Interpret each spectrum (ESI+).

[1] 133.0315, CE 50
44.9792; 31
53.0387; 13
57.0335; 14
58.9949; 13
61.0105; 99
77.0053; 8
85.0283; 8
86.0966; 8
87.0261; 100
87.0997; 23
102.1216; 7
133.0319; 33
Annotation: Composition C5H9O2S+; not identified further. (p = 1.00). RT 19.5 min.
Annotated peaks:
  133.0319 C5H9O2S+ precursor
  87.0261 C4H7S+ (loss of CH2O2)
  85.0283 C4H5O2+ (loss of CH4S)
  77.0053 C2H5OS+ (loss of C3H4O)
  61.0105 C2H5S+ (loss of C3H4O2)
  58.9949 C2H3S+ (loss of C3H6O2)
  57.0335 C3H5O+ (loss of C2H4OS)
  53.0387 C4H5+ (loss of CH4O2S)
  44.9792 CHS+ (loss of C4H8O2)

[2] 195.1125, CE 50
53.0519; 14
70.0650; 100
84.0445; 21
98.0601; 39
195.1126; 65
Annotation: Likely formula C10H14N2O2 ([M+H]+, ion C10H15N2O2+). (p = 0.91). RT 19.5 min.
Annotated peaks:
  195.1126 C10H15N2O2+ precursor
  98.0601 C5H8NO+ (loss of C5H7NO)
  84.0445 C4H6NO+
  70.0650 C4H8N+
Structure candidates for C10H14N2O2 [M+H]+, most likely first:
  O=C1C2CCCN2C(=O)C2CCCN12, p=0.24
  something else, p=0.76

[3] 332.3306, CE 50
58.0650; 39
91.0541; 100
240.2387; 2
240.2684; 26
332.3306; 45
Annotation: [M]+ of C23H42N: Benzyl-dimethyl-tetradecylammonium, CCCCCCCCCCCCCC[N+](C)(C)Cc1ccccc1, or an isomer much like it. (p = 0.97). RT 19.5 min.
Annotated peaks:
  332.3306 C23H42N+ precursor
  240.2684 C16H34N+ (loss of C7H8)
  91.0541 C7H7+
  58.0650 C3H8N+
Structure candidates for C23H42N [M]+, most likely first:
  Benzyl-dimethyl-tetradecylammonium, CCCCCCCCCCCCCC[N+](C)(C)Cc1ccccc1, p=0.97
  something else, p=0.03

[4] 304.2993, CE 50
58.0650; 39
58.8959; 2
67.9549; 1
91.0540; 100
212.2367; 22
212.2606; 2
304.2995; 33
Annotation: Composition C21H38N+; not identified further. Likely class: Benzene and substituted derivatives. (p = 1.00). RT 19.5 min.
Annotated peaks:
  304.2995 C21H38N+ precursor
  212.2367 C14H30N+ (loss of C7H8)
  91.0540 C7H7+
  58.0650 C3H8N+

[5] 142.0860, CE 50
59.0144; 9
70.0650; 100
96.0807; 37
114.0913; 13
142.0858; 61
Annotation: Composition C7H12NO2+; not identified further. (p = 1.00). RT 19.5 min.
Annotated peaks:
  142.0858 C7H12NO2+ precursor
  114.0913 C6H12NO+ (loss of CO)
  96.0807 C6H10N+ (loss of CH2O2)
  70.0650 C4H8N+ (loss of C3H4O2)
Structure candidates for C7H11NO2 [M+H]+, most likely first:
  CC1OC(=O)C2CCCN12, p=0.18
  something else, p=0.82

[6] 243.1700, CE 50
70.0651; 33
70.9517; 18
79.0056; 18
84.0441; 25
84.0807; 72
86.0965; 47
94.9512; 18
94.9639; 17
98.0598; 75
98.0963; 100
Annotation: Composition C12H23N2O3+; not identified further. (p = 0.96). RT 19.5 min.
Annotated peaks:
  98.0963 C6H12N+
  98.0598 C5H8NO+
  86.0965 C5H12N+
  84.0807 C5H10N+
  84.0441 C4H6NO+
  79.0056 C4HNO+•
  70.0651 C4H8N+

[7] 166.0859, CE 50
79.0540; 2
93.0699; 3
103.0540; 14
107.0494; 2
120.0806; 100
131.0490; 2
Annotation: [M+H]+, C9H11NO2, NC(Cc1ccccc1)C(=O)O, Phenylalanine [level 2] A positional isomer or stereoisomer could give the same spectrum. Class: Carboxylic acids and derivatives. RT 19.6 min.
Annotated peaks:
  131.0490 C9H7O+ (loss of H2O + NH3)
  120.0806 C8H10N+ (loss of CH2O2)
  107.0494 C7H7O+ (loss of C2H5NO)
  103.0540 C8H7+ (loss of CH5NO2)
  93.0699 C7H9+ (loss of C2H3NO2)
  79.0540 C6H7+ (loss of C3H5NO2)

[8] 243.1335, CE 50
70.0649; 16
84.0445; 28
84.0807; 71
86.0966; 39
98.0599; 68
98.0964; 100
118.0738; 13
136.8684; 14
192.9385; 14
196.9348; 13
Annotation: Composition C11H19N2O4+; not identified further. (p = 0.99). RT 19.6 min.
Annotated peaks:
  98.0964 C6H12N+
  98.0599 C5H8NO+
  86.0966 C5H12N+
  84.0807 C5H10N+
  84.0445 C4H6NO+
  70.0649 C4H8N+

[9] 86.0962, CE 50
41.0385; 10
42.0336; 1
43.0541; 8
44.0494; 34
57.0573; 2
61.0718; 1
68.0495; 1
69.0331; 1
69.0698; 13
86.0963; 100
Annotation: Composition C5H12N+; not identified further. May be an in-source fragment. (p = 1.00). RT 19.6 min.
Annotated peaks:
  86.0963 C5H12N+ precursor
  69.0698 C5H9+ (loss of NH3)
  44.0494 C2H6N+ (loss of C3H6)
  43.0541 C3H7+ (loss of C2H5N)
  41.0385 C3H5+ (loss of C2H7N)

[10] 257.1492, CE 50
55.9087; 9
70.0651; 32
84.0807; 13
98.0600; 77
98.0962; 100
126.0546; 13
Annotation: Likely formula C12H20N2O4 ([M+H]+, ion C12H21N2O4+). Likely class: Carboxylic acids and derivatives. (p = 0.76). RT 19.6 min.
Annotated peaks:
  126.0546 C6H8NO2+
  98.0962 C6H12N+
  98.0600 C5H8NO+
  84.0807 C5H10N+
  70.0651 C4H8N+
Structure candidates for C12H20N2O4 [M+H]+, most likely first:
  CCC(C)C(NC(=O)CN1CCCC1=O)C(=O)O, p=0.10
  CC(C)CC(NC(=O)C1CCCN1C=O)C(=O)O (in silico), p=0.06
  CCC(C)C(NC(=O)C1CCCN1C=O)C(=O)O (in silico), p=0.05
  CC(C)CC(NC(=O)CN1CCCC1=O)C(=O)O, p=0.03
  something else, p=0.76

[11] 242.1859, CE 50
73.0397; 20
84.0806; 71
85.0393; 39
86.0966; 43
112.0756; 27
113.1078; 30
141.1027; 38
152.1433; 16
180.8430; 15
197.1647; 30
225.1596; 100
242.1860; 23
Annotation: Likely formula C12H23N3O2 ([M+H]+, ion C12H24N3O2+). (p = 0.74). RT 19.6 min.
Annotated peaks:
  242.1860 C12H24N3O2+ precursor
  225.1596 C12H21N2O2+ (loss of NH3)
  197.1647 C11H21N2O+ (loss of CH3NO)
  152.1433 C10H18N+ (loss of C2H6N2O2)
  141.1027 C7H13N2O+
  113.1078 C6H13N2+
  112.0756 C6H10NO+
  86.0966 C5H12N+
  85.0393 C3H5N2O+
  84.0806 C5H10N+
  73.0397 C2H5N2O+
Structure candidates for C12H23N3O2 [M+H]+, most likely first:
  3-(4-aminobutyl)-6-(2-methylpropyl)piperazine-2,5-dione, CC(C)CC1NC(=O)C(CCCCN)NC1=O, p=0.34
  3-(4-aminobutyl)-6-[(2S)-butan-2-yl]piperazine-2,5-dione, CCC(C)C1NC(=O)C(CCCCN)NC1=O (in silico), p=0.12
  something else, p=0.54

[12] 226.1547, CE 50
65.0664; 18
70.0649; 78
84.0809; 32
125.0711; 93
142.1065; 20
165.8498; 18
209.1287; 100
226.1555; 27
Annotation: Likely formula C11H19N3O2 ([M+H]+, ion C11H20N3O2+). (p = 0.80). RT 19.6 min.
Annotated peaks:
  226.1555 C11H20N3O2+ precursor
  209.1287 C11H17N2O2+ (loss of NH3)
  125.0711 C6H9N2O+
  84.0809 C5H10N+
  70.0649 C4H8N+
Structure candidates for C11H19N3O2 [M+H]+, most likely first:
  NCCCCC1NC(=O)C2CCCN2C1=O, p=0.30
  something else, p=0.70

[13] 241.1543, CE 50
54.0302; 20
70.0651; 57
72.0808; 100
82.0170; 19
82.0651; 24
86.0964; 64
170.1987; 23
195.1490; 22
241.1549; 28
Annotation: Composition C12H21N2O3+; not identified further. Likely class: Carboxylic acids and derivatives. (p = 1.00). RT 19.6 min.
Annotated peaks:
  241.1549 C12H21N2O3+ precursor
  195.1490 C11H19N2O+ (loss of CH2O2)
  86.0964 C5H12N+
  82.0651 C5H8N+
  82.0170 C3H2N2O+•
  72.0808 C4H10N+
  70.0651 C4H8N+

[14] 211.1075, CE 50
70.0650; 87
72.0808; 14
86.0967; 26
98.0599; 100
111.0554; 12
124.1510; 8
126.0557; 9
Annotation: Composition C10H15N2O3+; not identified further. (p = 0.99). RT 19.6 min.
Annotated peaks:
  126.0557 C6H8NO2+ (loss of C4H7NO)
  111.0554 C5H7N2O+
  98.0599 C5H8NO+
  86.0967 C5H12N+
  72.0808 C4H10N+
  70.0650 C4H8N+
Structure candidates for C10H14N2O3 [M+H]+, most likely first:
  Cyclic-Pro-hyp, O=C1C2CC(O)CN2C(=O)C2CCCN12, p=0.10
  something else, p=0.90

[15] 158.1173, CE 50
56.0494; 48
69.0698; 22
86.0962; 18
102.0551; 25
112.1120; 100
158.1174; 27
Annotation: Likely formula C8H15NO2 ([M+H]+, ion C8H16NO2+). (p = 0.89). RT 19.6 min.
Annotated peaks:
  158.1174 C8H16NO2+ precursor
  112.1120 C7H14N+ (loss of CH2O2)
  102.0551 C4H8NO2+ (loss of C4H8)
  86.0962 C5H12N+ (loss of C3H4O2)
  69.0698 C5H9+ (loss of C3H7NO2)
  56.0494 C3H6N+
Structure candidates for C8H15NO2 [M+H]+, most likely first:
  2-(pent-4-enylamino)propanoic acid, C=CCCCNC(C)C(=O)O, p=0.37
  something else, p=0.63

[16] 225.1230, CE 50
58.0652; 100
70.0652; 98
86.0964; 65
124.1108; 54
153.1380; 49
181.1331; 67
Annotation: Composition C11H17N2O3+; not identified further. (p = 0.99). RT 19.6 min.
Annotated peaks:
  181.1331 C10H17N2O+ (loss of CO2)
  153.1380 C9H17N2+ (loss of C2O3)
  86.0964 C5H12N+
  70.0652 C4H8N+
  58.0652 C3H8N+

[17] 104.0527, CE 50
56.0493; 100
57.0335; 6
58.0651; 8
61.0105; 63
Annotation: Likely formula C4H9NS ([M+H]+, ion C4H10NS+). (p = 0.94). RT 19.6 min.
Annotated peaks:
  61.0105 C2H5S+ (loss of C2H5N)
  58.0651 C3H8N+ (loss of CH2S)
  56.0493 C3H6N+ (loss of CH4S)
Structure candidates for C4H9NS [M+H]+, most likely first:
  CSCCC=N (in silico), p=0.17
  1-(methylsulfanylmethyl)aziridine, CSCN1CC1, p=0.10
  N-(methylsulfanylmethyl)ethenamine, C=CNCSC, p=0.05
  something else, p=0.68

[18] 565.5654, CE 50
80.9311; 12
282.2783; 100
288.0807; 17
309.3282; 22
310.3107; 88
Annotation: Composition C36H73N2O2+; not identified further. (p = 0.93). RT 19.6 min.
Annotated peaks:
  310.3107 C20H40NO+
  282.2783 C18H36NO+
Structure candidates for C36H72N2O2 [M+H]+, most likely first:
  N-[2-(hexadecanoylamino)ethyl]octadecanamide, CCCCCCCCCCCCCCCCCC(=O)NCCNC(=O)CCCCCCCCCCCCCCC, p=0.37
  N-[4-(hexadecanoylamino)butyl]hexadecanamide, CCCCCCCCCCCCCCCC(=O)NCCCCNC(=O)CCCCCCCCCCCCCCC, p=0.05
  something else, p=0.58

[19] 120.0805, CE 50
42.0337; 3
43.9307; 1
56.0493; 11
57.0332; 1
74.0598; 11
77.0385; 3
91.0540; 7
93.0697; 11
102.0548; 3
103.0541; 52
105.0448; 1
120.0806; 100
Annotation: Composition C8H10N+; not identified further. May be an in-source fragment. (p = 1.00). RT 19.6 min.
Annotated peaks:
  120.0806 C8H10N+ precursor
  103.0541 C8H7+ (loss of NH3)
  93.0697 C7H9+ (loss of HCN)
  91.0540 C7H7+ (loss of CH3N)
  77.0385 C6H5+ (loss of C2H5N)
  56.0493 C3H6N+ (loss of C5H4)
  42.0337 C2H4N+ (loss of C6H6)

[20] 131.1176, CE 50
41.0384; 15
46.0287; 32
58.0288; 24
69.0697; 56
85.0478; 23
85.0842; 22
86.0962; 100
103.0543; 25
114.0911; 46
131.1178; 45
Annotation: Likely formula C6H14N2O ([M+H]+, ion C6H15N2O+). Likely class: Carboxylic acids and derivatives. (p = 0.97). RT 19.6 min.
Annotated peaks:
  131.1178 C6H15N2O+ precursor
  114.0911 C6H12NO+ (loss of NH3)
  86.0962 C5H12N+ (loss of CH3NO)
  69.0697 C5H9+ (loss of CH6N2O)
  58.0288 C2H4NO+ (loss of C4H11N)
  46.0287 CH4NO+ (loss of C5H11N)
  41.0384 C3H5+ (loss of C3H10N2O)
Structure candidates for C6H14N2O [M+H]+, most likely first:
  N-(5-aminopentyl)formamide, NCCCCCNC=O, p=0.45
  something else, p=0.55

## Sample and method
Acquired on: Thermo Orbitrap Exploris 240
Run type: pooled QC
Sample metadata: material: Bacterial cells
Dataset: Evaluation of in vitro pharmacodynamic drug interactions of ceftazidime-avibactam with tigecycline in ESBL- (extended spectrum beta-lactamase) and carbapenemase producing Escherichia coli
